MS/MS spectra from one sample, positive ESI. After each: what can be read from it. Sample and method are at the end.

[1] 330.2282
Intense (>50%): m/z 259.169 [C17H23O2+] 277.180 [C17H25O3+]
Moderate (10-50%): m/z 81.070 [C6H9+] 93.070 [C7H9+] 95.086 [C7H11+] 107.086 [C8H11+] 121.101 [C9H13+] 133.101 [C10H13+] 161.096 [C11H13O+] 213.164 [C16H21+] 231.174 [C16H23O+] 241.158 [C17H21O+] 249.185 [C16H25O2+] 260.172 278.183 295.190 [C17H27O4+] 296.193
Faint (<10%): m/z 119.086 [C9H11+] 125.096 [C8H13O+] 131.086 [C10H11+] 135.117 [C10H15+] 145.101 [C11H13+] 147.117 [C11H15+] 149.060 [C9H9O2+] 149.096 [C10H13O+] 175.111 [C12H15O+] 223.148 235.169 [C15H23O2+]
Result: Likely formula C17H28O5 ([M+NH4]+, ion C17H32NO5+). Confidence 0.87. RT 253 s.

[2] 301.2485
Intense (>50%): m/z 226.216 [C14H28NO+]
Moderate (10-50%): m/z 227.220 284.222 [C16H30NO3+]
Faint (<10%): m/z 81.070 83.086 93.070 95.051 95.086 97.065 97.102 101.060 102.055 107.086 109.101 111.081 119.083 121.101 125.096 129.091 137.060 [C8H9O2+] 139.113 143.106 175.099 189.115 225.152 249.185 267.196 285.227
Result: Likely formula C16H32N2O3 ([M+H]+, ion C16H33N2O3+). Class: Carboxylic acids and derivatives. Confidence 0.97. RT 255 s.
Structure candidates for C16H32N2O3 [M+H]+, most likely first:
2-[2-(dodecanoylamino)ethylamino]acetic acid, CCCCCCCCCCCC(=O)NCCNCC(=O)O, p=0.15
none of these, p=0.85

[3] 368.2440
Intense (>50%): m/z 287.200 [C19H27O2+] 305.211 [C19H29O3+] 333.205 [C20H29O4+]
Moderate (10-50%): m/z 95.086 [C7H11+] 159.117 [C12H15+] 173.132 [C13H17+] 183.174 [C12H23O+] 217.158 [C15H21O+] 241.195 [C18H25+] 245.190 [C17H25O+] 269.190 [C19H25O+] 288.203 306.214 315.195 [C20H27O3+] 334.209 351.216 [C20H31O5+]
Faint (<10%): m/z 81.070 [C6H9+] 99.045 [C5H7O2+] 107.086 [C8H11+] 109.101 [C8H13+] 113.098 197.133 [C15H17+] 201.127 [C14H17O+] 219.138 [C14H19O2+] 227.179 [C17H23+] 246.197 305.179 352.219
Result: Likely formula C20H30O5 ([M+NH4]+, ion C20H34NO5+). Confidence 0.94. RT 255 s.

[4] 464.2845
Intense (>50%): m/z 125.096 [C8H13O+] 149.060 [C9H9O2+] 203.131 [C13H17NO+•] 227.131 [C15H17NO+•] 241.147 [C16H19NO+•] 245.138 [C12H21O5+] 259.153 [C13H23O5+] 429.249 [C22H37O8+]
Moderate (10-50%): m/z 79.055 81.070 [C6H9+] 83.087 89.060 [C4H9O2+] 93.071 95.086 [C7H11+] 97.103 99.045 [C5H7O2+] 107.086 [C8H11+] 109.101 [C8H13+] 111.081 [C7H11O+] 121.101 [C9H13+] 133.065 [C9H9O+] 135.080 [C9H11O+] 139.111 [C9H15O+] 149.023 [C8H5O3+] 189.115 [C12H15NO+•] 249.110 411.237 [C22H35O7+] 430.250
Result: The ion is C22H42NO9+. Class: Glycerolipids. Confidence 1.00. RT 255 s.

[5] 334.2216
Intense (>50%): m/z 101.060 [C5H9O2+] 111.044 [C6H7O2+] 129.055 [C6H9O3+] 147.065 [C6H11O4+] 153.127 [C10H17O+] 171.138 [C10H19O2+]
Moderate (10-50%): m/z 83.050 [C5H7O+] 95.086 [C7H11+] 97.065 [C6H9O+] 135.117 [C10H15+] 154.131 281.174 [C16H25O4+] 299.184 317.196 [C16H29O6+]
Faint (<10%): m/z 81.070 [C6H9+] 83.086 [C6H11+] 93.070 [C7H9+] 102.064 107.086 [C8H11+] 109.102 [C8H13+] 112.048 130.058 136.120 148.069 172.141 257.190 282.178 300.189
Result: Likely formula C16H28O6 ([M+NH4]+, ion C16H32NO6+). Confidence 0.99. RT 257 s.
Structure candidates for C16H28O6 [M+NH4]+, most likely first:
O=C(O)CCCCCCCCCOC(=O)CCCCC(=O)O (in silico), p=0.17
none of these, p=0.83

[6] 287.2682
Intense (>50%): m/z 226.216 [C14H28NO+]
Moderate (10-50%): m/z 227.220 270.242 [C16H32NO2+] 287.269 [C16H35N2O2+ precursor]
Faint (<10%): m/z 88.076 99.044 271.246
Result: Likely formula C16H34N2O2 ([M+H]+, ion C16H35N2O2+). Confidence 0.99. RT 257 s.
Structure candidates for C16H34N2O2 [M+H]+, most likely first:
N-[2-(2-hydroxyethylamino)ethyl]dodecanamide, CCCCCCCCCCCC(=O)NCCNCCO, p=0.47
N-(2-aminoethyl)-N-(2-hydroxyethyl)dodecanamide, CCCCCCCCCCCC(=O)N(CCN)CCO, p=0.05
none of these, p=0.48

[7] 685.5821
Intense (>50%): m/z 240.232 [C15H30NO+]
Moderate (10-50%): m/z 241.235 343.295 [C19H39N2O3+]
Faint (<10%): m/z 183.174 242.238 344.298
Result: The ion is C38H77N4O6+. Confidence 0.97. RT 258 s.
Structure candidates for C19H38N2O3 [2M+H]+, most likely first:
Lauramidopropyl betaine, CCCCCCCCCCCC(=O)NCCC[N+](C)(C)CC(=O)[O-], p=0.30
none of these, p=0.70

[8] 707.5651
Intense (>50%): m/z 365.277
Moderate (10-50%): m/z 126.053 [C4H9NNaO2+] 240.232 [C15H30NO+] 262.214 307.271 366.280
Faint (<10%): m/z 241.235 263.217 299.305 308.275 367.283 707.565 [C38H76N4NaO6+ precursor]
Result: The ion is C38H76N4NaO6+. Class: Carboxylic acids and derivatives. Confidence 0.98. RT 258 s.

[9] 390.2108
Intense (>50%): m/z 149.023 [C8H5O3+]
Moderate (10-50%): m/z 167.034 [C8H7O4+] 173.081 [C8H13O4+] 311.219 373.185 [C18H29O8+]
Faint (<10%): m/z 81.070 93.070 95.086 99.045 101.060 107.086 109.065 109.101 111.044 [C6H7O2+] 119.086 121.103 123.081 125.096 129.056 133.103 135.080 137.098 139.113 147.117 150.027 155.070 [C8H11O3+] 155.109 374.189
Result: Likely formula C18H28O8 ([M+NH4]+, ion C18H32NO8+). Confidence 0.90. RT 262 s.

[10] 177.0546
Intense (>50%): m/z 149.023 [C8H5O3+]
Moderate (10-50%): m/z 150.027
Faint (<10%): m/z 91.055 107.086 119.049 [C8H7O+] 121.029 121.101 147.044 167.033 177.054 [C10H9O3+ precursor]
Result: The ion is C10H9O3+. Confidence 0.96. RT 267 s.

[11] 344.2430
Intense (>50%): m/z 240.232 [C15H30NO+] 273.184 [C18H25O2+] 291.195 [C18H27O3+]
Moderate (10-50%): m/z 81.070 [C6H9+] 95.086 [C7H11+] 121.101 [C9H13+] 135.117 [C10H15+] 241.235 255.174 [C18H23O+] 263.200 [C17H27O2+] 274.188 292.198 309.205 [C18H29O4+]
Faint (<10%): m/z 79.055 [C6H7+] 93.070 [C7H9+] 107.086 [C8H11+] 109.101 [C8H13+] 131.085 [C10H11+] 133.101 [C10H13+] 145.101 [C11H13+] 147.117 [C11H15+] 171.116 [C13H15+] 175.112 [C12H15O+] 193.122 227.179 [C17H23+] 245.190 [C17H25O+] 264.203 310.209
Result: The ion is C18H34NO5+. Confidence 0.99. RT 270 s.

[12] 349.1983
Intense (>50%): m/z 159.117 [C12H15+] 349.198 [C18H30NaO5+ precursor]
Moderate (10-50%): m/z 160.124 [C12H16+•] 177.127 [C12H17O+] 245.153 [C16H21O2+] 315.141 315.195 333.205
Faint (<10%): m/z 81.070 91.054 95.086 107.086 109.101 119.086 121.101 125.060 131.085 143.070 [C7H11O3+] 145.101 [C11H13+] 157.032 161.128 246.157 269.190 287.200 297.184 316.144 316.199 334.208
Result: Likely formula C18H30O5 ([M+Na]+, ion C18H30NaO5+). Confidence 0.95. RT 271 s.

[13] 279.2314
Intense (>50%): m/z 81.070 [C6H9+] 95.086 [C7H11+] 109.101 [C8H13+] 121.101 [C9H13+]
Moderate (10-50%): m/z 91.055 [C7H7+] 93.070 [C7H9+] 99.044 105.070 [C8H9+] 107.086 [C8H11+] 109.065 [C7H9O+] 111.081 [C7H11O+] 113.096 119.049 119.087 123.081 [C8H11O+] 123.117 [C9H15+] 125.060 125.096 133.101 [C10H13+] 135.117 [C10H15+] 147.117 [C11H15+] 149.132 [C11H17+] 159.117 173.132 175.148 235.112 261.185 263.164
Result: [M+H]+ of C18H30O2. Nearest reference: FA 18:3; the fit is partial. RT 273 s.

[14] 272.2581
Intense (>50%): m/z 272.258 [C16H34NO2+ precursor]
Moderate (10-50%): m/z 104.071 [C4H10NO2+]
Faint (<10%): m/z 81.070 [C6H9+] 83.086 85.065 85.102 [C6H13+] 88.076 95.086 [C7H11+] 97.102 101.060 [C5H9O2+] 105.075 106.086 107.086 109.101 [C8H13+] 119.085 121.101 123.117 127.112 133.101 145.101 151.112 199.096 211.205 237.183 240.232 [C15H30NO+] 241.235 255.137 256.262
Result: The ion is C16H34NO2+. Confidence 1.00. RT 274 s.

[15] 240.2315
Intense (>50%): m/z 240.232 [C15H30NO+ precursor]
Moderate (10-50%): m/z 81.070 [C6H9+] 83.086 [C6H11+] 93.070 [C7H9+] 95.086 [C7H11+] 97.102 [C7H13+] 107.086 [C8H11+] 109.101 [C8H13+] 121.101 [C9H13+] 135.117 177.164 [C13H21+]
Faint (<10%): m/z 79.055 [C6H7+] 85.066 97.066 99.082 111.082 119.086 [C9H11+] 123.081 [C8H11O+] 123.117 [C9H15+] 125.096 [C8H13O+] 133.101 139.112 [C9H15O+] 163.151 165.127 181.159 [C12H21O+] 187.148 195.177 223.173
Result: The ion is C15H30NO+. Confidence 0.99. RT 277 s.

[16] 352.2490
Intense (>50%): m/z 159.117 [C12H15+] 185.132 [C14H17+] 201.164 [C15H21+] 271.205 [C19H27O+] 289.216 [C19H29O2+] 299.200 [C20H27O2+] 317.211 [C20H29O3+]
Moderate (10-50%): m/z 81.070 [C6H9+] 93.070 [C7H9+] 95.086 [C7H11+] 107.086 [C8H11+] 109.103 160.120 186.139 199.148 202.167 205.122 [C13H17O2+] 229.159 243.211 [C18H27+] 253.195 [C19H25+] 272.208 290.219 291.195 [C18H27O3+] 292.199 300.204 318.214 335.221 [C20H31O4+] 336.231 [C20H32O4+•]
Result: Likely formula C20H30O4 ([M+NH4]+, ion C20H34NO4+). Confidence 0.97. RT 280 s.

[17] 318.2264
Intense (>50%): m/z 81.070 [C6H9+] 95.086 [C7H11+] 101.060 [C5H9O2+] 111.044 [C6H7O2+] 113.060 [C6H9O2+] 129.055 [C6H9O3+] 147.065 [C6H11O4+] 283.190 [C16H27O4+]
Moderate (10-50%): m/z 83.050 [C5H7O+] 83.086 [C6H11+] 85.066 93.070 [C7H9+] 97.102 [C7H13+] 107.086 [C8H11+] 109.102 [C8H13+] 111.117 [C8H15+] 121.101 [C9H13+] 133.101 [C10H13+] 135.117 [C10H15+] 137.132 [C10H17+] 153.127 [C10H17O+] 171.138 [C10H19O2+] 201.163 [C15H21+] 229.159 [C16H21O+] 230.162 237.184 [C15H25O2+] 265.179 [C16H25O3+] 284.193
Result: Likely formula C16H28O5 ([M+NH4]+, ion C16H32NO5+). Confidence 0.98. RT 281 s.

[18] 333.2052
Intense (>50%): m/z 229.158 [C16H21O+] 317.211
Moderate (10-50%): m/z 98.985 159.117 [C12H15+] 185.132 [C14H17+] 189.112 [C9H17O4+] 201.163 [C15H21+] 217.158 [C15H21O+] 230.162 257.190 [C18H25O+] 269.189 271.205 [C19H27O+] 287.200 [C19H27O2+] 289.215 297.184 299.200 315.195 [C20H27O3+] 316.198 333.205 [C20H29O4+ precursor]
Faint (<10%): m/z 81.070 [C6H9+] 95.086 [C7H11+] 107.086 [C8H11+] 109.101 [C8H13+] 125.096 [C8H13O+] 161.096 [C11H13O+] 218.162 288.204 318.214
Result: The ion is C20H29O4+. Confidence 0.99. RT 283 s.

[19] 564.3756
Intense (>50%): m/z 97.102 [C7H13+] 125.096 [C8H13O+] 189.112 [C9H17O4+] 387.237 [C20H35O7+]
Moderate (10-50%): m/z 79.055 [C6H7+] 83.086 [C6H11+] 107.086 [C8H11+] 143.107 [C8H15O2+] 153.091 [C9H13O2+] 171.101 [C9H15O3+] 199.133 [C11H19O3+] 217.143 [C11H21O4+] 227.127 [C12H19O4+] 245.138 [C12H21O5+] 297.110 359.242 [C19H35O6+] 369.227 388.241 511.327 [C28H47O8+] 529.337 [C28H49O9+] 530.341
Faint (<10%): m/z 81.070 [C6H9+] 126.099 190.115 267.195 [C16H27O3+] 360.246 370.230 512.330
Result: Likely formula C28H50O10 ([M+NH4]+, ion C28H54NO10+). Confidence 0.96. RT 283 s.

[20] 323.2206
Intense (>50%): m/z 81.070 [C6H9+] 93.070 [C7H9+] 95.086 [C7H11+] 121.101 [C9H13+] 287.200 [C19H27O2+] 305.210 [C19H29O3+]
Moderate (10-50%): m/z 79.055 [C6H7+] 99.081 105.070 [C8H9+] 107.086 [C8H11+] 109.065 [C7H9O+] 109.101 [C8H13+] 119.086 [C9H11+] 131.085 [C10H11+] 133.103 135.080 [C9H11O+] 135.117 [C10H15+] 145.101 [C11H13+] 147.117 [C11H15+] 149.096 [C10H13O+] 159.119 161.133 [C12H17+] 259.209 277.215 288.204 289.184 306.213 323.224 [C19H31O4+ precursor]
Result: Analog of 6-Oxocativic acid (CC1=CC(=O)C2C(C)(C)CCCC2(C)C1CCC(C)CC(=O)O); mass difference +1.9793, +O -CH2. That gives C19H30O4 ([M+H]+). The scaffold is a hypothesis. RT 285 s.

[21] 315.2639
Intense (>50%): m/z 115.087 [C5H11N2O+] 226.216 [C14H28NO+]
Moderate (10-50%): m/z 116.071 [C5H10NO2+] 149.060 [C9H9O2+] 229.158 257.190 287.269 [C16H35N2O2+] 297.253 [C17H33N2O2+]
Faint (<10%): m/z 81.070 [C6H9+] 83.086 [C6H11+] 95.086 [C7H11+] 97.102 [C7H13+] 99.081 101.060 109.101 [C8H13+] 116.090 133.100 137.132 147.117 [C11H15+] 201.164 211.148 212.201 [C13H26NO+] 227.220 229.193 270.242 [C16H32NO2+] 271.205 299.200 315.264 [C17H35N2O3+ precursor]
Result: Likely formula C17H34N2O3 ([M+H]+, ion C17H35N2O3+). Confidence 0.93. RT 286 s.

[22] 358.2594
Intense (>50%): m/z 287.200 [C19H27O2+] 305.211 [C19H29O3+] 323.221 [C19H31O4+]
Moderate (10-50%): m/z 79.055 [C6H7+] 81.070 [C6H9+] 93.070 [C7H9+] 95.086 [C7H11+] 107.086 [C8H11+] 109.101 [C8H13+] 115.087 119.086 [C9H11+] 121.101 [C9H13+] 133.101 [C10H13+] 135.117 [C10H15+] 145.101 [C11H13+] 147.117 [C11H15+] 151.112 [C10H15O+] 226.216 [C14H28NO+] 269.190 [C19H25O+] 277.216 [C18H29O2+] 288.204 306.214 324.225
Faint (<10%): m/z 83.086 [C6H11+] 116.071 159.119 175.112 [C12H15O+] 278.219
Result: The ion is C19H36NO5+. Confidence 0.99. RT 287 s.

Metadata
Study organism: Bike
Instrument: Q Exactive
Study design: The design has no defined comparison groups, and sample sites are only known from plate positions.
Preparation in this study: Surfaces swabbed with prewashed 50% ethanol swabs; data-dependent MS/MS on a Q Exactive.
Extract: 50% ethanol swab
Setting: bike and helmet surfaces
Material: swab of bike, helmet or lock surface
Dataset: Wide MS Course Human Habitat Group 1
